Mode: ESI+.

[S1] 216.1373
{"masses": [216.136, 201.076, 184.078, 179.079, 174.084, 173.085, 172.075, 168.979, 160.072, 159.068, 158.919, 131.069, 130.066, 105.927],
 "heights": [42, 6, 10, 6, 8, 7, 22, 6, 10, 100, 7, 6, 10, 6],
 "ann": ["C14H18NO+ precursor", "", "", "", "", "", "C11H10NO+ loss of C3H8", "", "", "C10H9NO+•", "", "", "C9H8N+ loss of C5H10O", ""]}
What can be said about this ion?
Ion C14H18NO+, likely [M+H]+ of C14H17NO; structure open. Observed at 4.2 min.
Structure candidates for C14H17NO [M+H]+, most likely first: Pseudane V, CCCCCc1cc(=O)c2ccccc2[nH]1 31%; 2-isopentylquinoline-4-one, CC(C)CCc1cc(=O)c2ccccc2[nH]1 5%; none of these 64%

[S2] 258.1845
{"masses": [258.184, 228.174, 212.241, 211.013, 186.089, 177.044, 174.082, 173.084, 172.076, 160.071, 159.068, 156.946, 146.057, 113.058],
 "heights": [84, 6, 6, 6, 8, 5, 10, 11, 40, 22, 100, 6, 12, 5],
 "ann": ["C17H24NO+ precursor", "C16H22N+ loss of CH2O", "", "", "", "", "", "C11H11NO+•", "C11H10NO+ loss of C6H14", "", "C10H9NO+•", "", "", ""]}
Best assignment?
Ion C17H24NO+, likely [M+H]+ of C17H23NO; structure open. Observed at 5.5 min.
Structure candidates for C17H23NO [M+H]+, most likely first: 2-n-octyl-4-hydroxyquinoline, CCCCCCCCc1cc(=O)c2ccccc2[nH]1 30%; 2-(5-methylheptyl)-1H-quinolin-4-one, CCC(C)CCCCc1cc(=O)c2ccccc2[nH]1 11%; 2-(4-methylheptyl)-1H-quinolin-4-one, CCCC(C)CCCc1cc(=O)c2ccccc2[nH]1 5%; 2-(6-methylheptyl)-1H-quinolin-4-one, CC(C)CCCCCc1cc(=O)c2ccccc2[nH]1 5%; none of these 49%

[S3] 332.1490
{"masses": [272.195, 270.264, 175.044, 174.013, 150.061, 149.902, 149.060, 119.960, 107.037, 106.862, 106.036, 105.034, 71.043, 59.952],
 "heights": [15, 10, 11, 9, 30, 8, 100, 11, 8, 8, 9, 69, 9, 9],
 "ann": ["", "", "", "", "", "", "C9H9O2+ loss of C9H13NO3", "", "", "", "", "C7H5O+", "", ""]}
Annotation?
Ion formula C18H22NO5+; adduct and structure open. Observed at 5.8 min.

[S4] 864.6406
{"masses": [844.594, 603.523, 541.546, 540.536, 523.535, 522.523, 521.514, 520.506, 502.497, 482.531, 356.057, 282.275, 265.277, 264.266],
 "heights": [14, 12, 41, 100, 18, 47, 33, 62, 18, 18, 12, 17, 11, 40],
 "ann": ["", "", "", "C34H70NO3+", "", "C34H68NO2+", "", "C34H66NO2+", "C34H64NO+", "C32H68NO+", "", "", "", ""]}
Best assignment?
Ion C46H90NO13+, likely [M+H]+ of C46H89NO13; structure open. Likely class: Sphingolipids. Observed at 9.8 min.

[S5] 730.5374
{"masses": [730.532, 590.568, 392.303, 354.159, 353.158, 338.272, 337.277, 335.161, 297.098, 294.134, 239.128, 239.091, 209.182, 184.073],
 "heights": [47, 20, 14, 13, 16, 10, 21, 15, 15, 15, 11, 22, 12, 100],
 "ann": ["C40H77NO8P+ precursor", "", "", "", "", "", "C24H35N+•", "C15H28O6P+", "", "C15H20NO5+", "C13H19O4+", "C12H15O5+", "", "C5H15NO4P+"]}
What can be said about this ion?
Level 3: PC 32:2 | C40H76NO8P | [M+H]+. Observed at 10.0 min.

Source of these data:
Organism listed for the study: Pseudomonas aeruginosa group
Acquired on: maXis
Sample metadata: health: cystic fibrosis; material: sputum culture in artificial CF medium; setting: pH 7.5
Data set: WinCF pH Experiments
MassIVE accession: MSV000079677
